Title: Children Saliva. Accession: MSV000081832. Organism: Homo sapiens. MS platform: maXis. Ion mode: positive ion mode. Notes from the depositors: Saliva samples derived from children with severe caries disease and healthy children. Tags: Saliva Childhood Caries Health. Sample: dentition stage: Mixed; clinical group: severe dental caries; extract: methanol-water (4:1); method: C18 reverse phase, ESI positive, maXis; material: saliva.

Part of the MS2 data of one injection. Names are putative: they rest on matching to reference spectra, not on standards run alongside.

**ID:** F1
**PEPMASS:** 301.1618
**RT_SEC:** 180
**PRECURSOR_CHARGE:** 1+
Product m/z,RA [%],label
163.072,100.0,
164.073,7.9,
165.088,6.4,
177.090,14.6,C9H11N3O+•
195.099,17.1,C7H11N6O+
225.111,64.6,C10H15N3O3+•
239.126,14.6,C9H15N6O2+ (C2H6O2 lost)
240.132,5.3,
271.152,5.6,C10H19N6O3+ (CH2O lost)
301.166,7.8,
ID: C11H21N6O4+; most likely C11H20N6O4 as [M+H]+. No structure assigned. Estimated probability 0.92.
Candidates, with the chance of each: COCNc1nc(N(CO)COC)nc(N(CO)COC)n1 as [M+H-H2O]+, p=18% | COCNc1nc(NC(C)=O)nc(N(COC)COC)n1 as [M+H]+, p=7% | COCN(CO)c1nc(NCO)nc(N(COC)COC)n1 as [M+H-H2O]+, p=6% | COCNc1nc(N(C)COC)nc(N(C=O)COC)n1 as [M+H]+, p=4% | not listed, p=65%

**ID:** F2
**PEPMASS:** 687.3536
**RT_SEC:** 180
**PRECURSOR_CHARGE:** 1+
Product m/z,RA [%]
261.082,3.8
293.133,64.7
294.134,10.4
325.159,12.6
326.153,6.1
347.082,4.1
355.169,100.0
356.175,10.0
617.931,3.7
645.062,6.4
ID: C24H48N12NaO10+; most likely C12H24N6O5 as [2M+Na]+. No structure assigned. Another ion of the same compound would help confirm this. Estimated probability 0.91.

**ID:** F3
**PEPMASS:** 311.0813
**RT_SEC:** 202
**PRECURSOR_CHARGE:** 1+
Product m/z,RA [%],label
108.044,4.6,C6H6NO+
156.012,9.3,C6H6NO2S+
156.076,10.9,C6H10N3O2+
157.012,1.5,
157.075,1.2,
218.025,4.5,C9H6N4OS+•
230.086,2.3,
245.107,2.8,
246.107,2.3,
311.080,100.0,precursor
ID: Tentative: Sulfadimethoxine (C12H14N4O4S, [M+H]+), COc1cc(NS(=O)(=O)c2ccc(N)cc2)nc(OC)n1, or a close isomer. Class: Benzenoids > Benzene and substituted derivatives.

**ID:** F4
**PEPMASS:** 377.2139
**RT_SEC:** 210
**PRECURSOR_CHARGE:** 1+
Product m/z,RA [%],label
163.073,43.5,C6H7N6+
177.088,75.9,
207.099,96.4,
239.124,56.8,C8H19N2O6+
269.135,83.1,C12H19N3O4+•
270.138,9.8,
283.153,100.0,
284.147,11.2,
315.179,7.8,
345.189,53.5,
ID: C14H28N6O6, [M+H]+: COCN(CO)c1nc(N(COC)COC)nc(N(COC)COC)n1 or an isomer (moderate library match).

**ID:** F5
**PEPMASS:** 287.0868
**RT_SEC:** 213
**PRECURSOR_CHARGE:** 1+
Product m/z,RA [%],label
162.091,9.0,
167.015,45.6,C8H7O2S+
168.021,6.2,
184.043,16.6,
187.021,8.0,C11H7OS+
226.054,23.3,C10H12NO3S+ (C2H4FN lost)
244.065,20.0,
246.059,100.0,C10H13FNO3S+ (C2H3N lost)
247.065,5.7,
264.070,8.1,
ID: Ion formula C12H16FN2O3S+; adduct and structure open. Another ion of the same compound would help confirm this. Estimated probability 0.94.

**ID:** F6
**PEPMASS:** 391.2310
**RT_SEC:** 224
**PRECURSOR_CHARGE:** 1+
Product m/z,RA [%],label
163.071,9.9,
177.087,46.7,
207.099,53.8,
239.125,24.0,
253.140,16.9,C9H21N2O6+
283.153,100.0,C13H21N3O4+•
297.173,14.0,
315.184,10.9,
329.191,16.1,C13H25N6O4+ (C2H6O2 lost)
359.204,45.3,C14H27N6O5+ (CH4O lost)
ID: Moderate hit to Hexa(methoxymethyl)melamine, O(C)CN(COC)c1nc(N(COC)COC)nc(N(COC)COC)n1; C15H30N6O6 as [M+H]+. The formula is firmer than the structure. (Organic nitrogen compounds > Organonitrogen compounds)

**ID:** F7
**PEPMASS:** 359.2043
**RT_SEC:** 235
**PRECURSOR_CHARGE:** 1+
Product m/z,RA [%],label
177.088,95.2,
178.090,8.1,
207.098,100.0,C7H15N2O5+
208.101,8.9,
253.141,5.7,C10H17N6O2+
283.151,65.0,C11H19N6O3+ (C3H8O2 lost)
284.153,5.8,
329.194,3.2,
ID: Ion formula C14H27N6O5+; adduct and structure open. Class: Organonitrogen compounds. Estimated probability 0.97.
Candidates for C14H28N6O6 [M+H-H2O]+, with the chance of each: COCN(CO)c1nc(N(COC)COC)nc(N(COC)COC)n1, p=30% | not listed, p=70%

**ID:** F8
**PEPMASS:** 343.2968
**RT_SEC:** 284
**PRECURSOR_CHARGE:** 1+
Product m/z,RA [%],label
111.081,6.9,C7H11O+
200.177,7.6,
240.231,100.0,C15H30NO+
241.240,23.8,
262.191,6.9,
279.930,10.8,
281.066,7.3,
286.033,8.3,
321.143,8.1,
343.295,8.4,precursor
ID: Ion formula C19H39N2O3+; adduct and structure open. Class: Carboxylic acids and derivatives. Estimated probability 0.93.

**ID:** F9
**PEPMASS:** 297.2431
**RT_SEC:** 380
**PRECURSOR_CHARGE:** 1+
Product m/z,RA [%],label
81.072,5.2,
88.040,9.9,
141.125,5.5,
169.160,10.4,C11H21O+
183.139,100.0,C11H19O2+
184.140,7.6,
232.891,4.3,
251.238,36.9,C17H31O+ (CH2O2 lost)
265.096,5.1,
279.230,27.1,C18H31O2+ (H2O lost)
ID: Ion formula C18H33O3+; adduct and structure open. Estimated probability 1.00.

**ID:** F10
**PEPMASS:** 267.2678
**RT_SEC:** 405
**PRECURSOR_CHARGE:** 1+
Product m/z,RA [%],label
109.101,47.3,C8H13+
123.117,66.8,C9H15+
151.147,16.8,C11H19+
185.189,23.3,C12H25O+ (C6H10 lost)
195.185,11.6,
225.164,19.9,
231.126,24.0,
249.252,32.2,
251.226,23.3,
267.267,100.0,precursor
ID: Ion formula C18H35O+; adduct and structure open. Estimated probability 0.92.

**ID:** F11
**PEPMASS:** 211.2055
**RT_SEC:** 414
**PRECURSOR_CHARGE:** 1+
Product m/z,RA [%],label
81.070,48.7,C6H9+
85.100,50.5,
95.085,100.0,C7H11+
101.994,20.6,
109.101,23.0,C8H13+
114.041,18.4,
128.985,25.4,
151.147,15.9,C11H19+ (C3H8O lost)
206.033,14.8,
211.202,29.9,
ID: Ion formula C14H27O+; adduct and structure open. Estimated probability 0.93.

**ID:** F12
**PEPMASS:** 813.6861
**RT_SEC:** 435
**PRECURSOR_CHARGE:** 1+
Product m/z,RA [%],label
184.072,100.0,C5H15NO4P+
185.067,2.1,
407.305,2.2,
813.683,25.2,precursor
ID: Fragments are those of a sphingomyelin. Mass fits SM 42:2;O2, C47H93N2O6P, as [M+H]+.

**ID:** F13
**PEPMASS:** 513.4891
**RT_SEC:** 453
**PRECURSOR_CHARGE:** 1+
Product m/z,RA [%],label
95.085,9.4,C7H11+
97.102,5.9,
109.101,7.2,C8H13+
123.116,4.4,C9H15+
239.237,100.0,C16H31O+
240.239,25.0,
257.247,71.8,C16H33O2+
258.250,13.4,
275.258,6.0,C16H35O3+
298.274,8.4,
ID: Ion formula C32H65O4+; adduct and structure open. Estimated probability 0.96.

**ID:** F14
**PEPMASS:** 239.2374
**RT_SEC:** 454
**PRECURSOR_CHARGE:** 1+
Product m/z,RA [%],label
81.071,35.8,C6H9+
83.086,61.5,C6H11+
85.102,66.2,C6H13+
95.085,100.0,C7H11+
97.102,34.1,C7H13+
99.115,29.6,
109.103,59.5,
123.117,42.8,C9H15+
137.132,24.2,C10H17+
239.238,58.8,precursor
ID: Ion formula C16H31O+; adduct and structure open. Class: Fatty Acyls. Estimated probability 1.00.

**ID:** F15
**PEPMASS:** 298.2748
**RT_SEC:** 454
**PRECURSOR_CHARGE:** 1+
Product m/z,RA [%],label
85.101,2.5,
95.086,6.4,C7H11+
123.118,3.9,
173.155,2.4,
239.236,41.9,C16H31O+ (C2H5NO lost)
240.238,7.3,
257.248,100.0,C16H33O2+ (C2H3N lost)
258.250,15.0,
275.257,6.1,
298.271,11.0,precursor
ID: Ion formula C18H36NO2+; adduct and structure open. Estimated probability 0.95.

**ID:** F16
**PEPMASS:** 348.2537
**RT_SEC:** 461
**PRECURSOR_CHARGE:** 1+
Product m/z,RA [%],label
180.065,85.3,C9H10NO3+
181.066,8.1,
195.214,2.2,
305.244,2.1,
346.351,6.6,
348.253,100.0,precursor
ID: Ion formula C21H34NO3+; adduct and structure open. Estimated probability 0.94.

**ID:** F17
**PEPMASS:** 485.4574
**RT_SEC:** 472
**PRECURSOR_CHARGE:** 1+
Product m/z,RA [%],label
75.043,100.0,C3H7O2+
85.101,21.6,C6H13+
99.117,9.9,C7H15+
113.133,25.8,C8H17+
127.149,6.9,
169.197,26.0,
170.198,7.8,
243.232,42.8,C15H31O2+
442.276,27.1,
443.281,15.1,
ID: Ion formula C30H61O4+; adduct and structure open. Estimated probability 0.99.
Candidates for C15H30O2 [2M+H]+, with the chance of each: Dodecyl propionate, CCCCCCCCCCCCOC(=O)CC, p=23% | 2,5,7,7-tetramethyloctyl propanoate, CCC(=O)OCC(C)CCC(C)CC(C)(C)C, p=6% | CCCCCC(CCCCC)COC(=O)CC (in silico), p=3% | 2-butyloctyl propanoate, CCCCCCC(CCCC)COC(=O)CC (in silico), p=3% | not listed, p=65%

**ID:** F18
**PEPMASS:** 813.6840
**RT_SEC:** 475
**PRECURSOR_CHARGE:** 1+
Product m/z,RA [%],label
184.073,100.0,C5H15NO4P+
185.075,4.2,
810.663,2.5,
811.662,2.4,
813.683,33.1,precursor
ID: Fragments are those of a sphingomyelin. Mass fits SM 42:2;O2, C47H93N2O6P, as [M+H]+.

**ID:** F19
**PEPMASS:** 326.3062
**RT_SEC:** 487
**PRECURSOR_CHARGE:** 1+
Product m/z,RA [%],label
95.084,6.1,
123.115,4.3,
249.259,4.3,C18H33+ (C2H7NO2 lost)
267.267,34.4,C18H35O+ (C2H5NO lost)
268.274,6.3,
285.279,100.0,C18H37O2+ (C2H3N lost)
286.282,15.5,
303.289,4.4,
324.318,6.7,
326.306,10.1,precursor
ID: Ion formula C20H40NO2+; adduct and structure open. Estimated probability 0.95.

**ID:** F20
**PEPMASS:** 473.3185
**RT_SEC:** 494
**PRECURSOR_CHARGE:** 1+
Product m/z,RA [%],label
249.067,54.7,C13H14O3P+
250.071,7.4,
305.130,42.1,C17H22O3P+
306.133,7.1,
361.192,100.0,C21H30O3P+
362.196,22.7,
363.198,2.7,
417.255,58.3,C25H38O3P+ (C4H8 lost)
418.260,15.7,
473.317,99.6,precursor
ID: C29H46O3P+; most likely C29H45O3P as [M+H]+. No structure assigned. Class: Benzene and substituted derivatives. Estimated probability 0.94.
Candidates for C29H45O3P [M+H]+, with the chance of each: CC(C)(C)c1ccc(OP(C)(=O)Oc2ccc(C(C)(C)C)cc2C(C)(C)C)c(C(C)(C)C)c1, p=25% | bis(2,4-ditert-butylphenyl) methyl phosphite, COP(Oc1ccc(C(C)(C)C)cc1C(C)(C)C)Oc1ccc(C(C)(C)C)cc1C(C)(C)C, p=14% | Cc1cc(C(C)(C)C)c(OP(O)Oc2ccc(C(C)(C)C)cc2C(C)(C)C)c(C(C)(C)C)c1, p=11% | not listed, p=50%

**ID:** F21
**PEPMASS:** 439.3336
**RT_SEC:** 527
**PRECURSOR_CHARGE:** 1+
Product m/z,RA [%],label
95.050,4.0,
159.020,35.5,C6H8O3P+
215.082,100.0,C10H16O3P+
216.088,15.5,
233.095,5.1,
256.110,7.8,
271.147,51.9,C14H24O3P+
272.148,9.1,
312.171,4.0,
439.337,10.3,precursor
ID: C26H48O3P+; most likely C26H47O3P as [M+H]+. No structure assigned. Class: Benzene and substituted derivatives. Estimated probability 0.96.
Candidates for C26H47O3P [M+H]+, with the chance of each: (2,4-ditert-butylphenyl) dodecyl hydrogen phosphite, CCCCCCCCCCCCOP(O)Oc1ccc(C(C)(C)C)cc1C(C)(C)C, p=46% | [dodecoxy(octoxy)phosphoryl]benzene, CCCCCCCCCCCCOP(=O)(OCCCCCCCC)c1ccccc1, p=4% | not listed, p=50%

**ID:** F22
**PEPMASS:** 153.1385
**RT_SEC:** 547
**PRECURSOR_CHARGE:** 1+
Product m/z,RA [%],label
83.086,1.4,C6H11+ (C3H6N2 lost)
97.086,5.5,
97.101,5.6,C7H13+ (C2H4N2 lost)
153.137,100.0,precursor
ID: Ion formula C9H17N2+; adduct and structure open. Estimated probability 0.98.

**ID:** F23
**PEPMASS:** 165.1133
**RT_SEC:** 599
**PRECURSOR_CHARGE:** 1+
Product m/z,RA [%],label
83.060,9.1,C4H7N2+ (C4H6N2 lost)
100.971,10.2,
107.060,19.8,C6H7N2+ (C2H6N2 lost)
110.024,7.6,
115.964,7.9,
124.086,17.2,C6H10N3+ (C2H3N lost)
125.087,8.6,
135.969,6.0,
148.087,10.8,C8H10N3+ (NH3 lost)
165.112,100.0,precursor
ID: Ion formula C8H13N4+; adduct and structure open. Estimated probability 0.95.
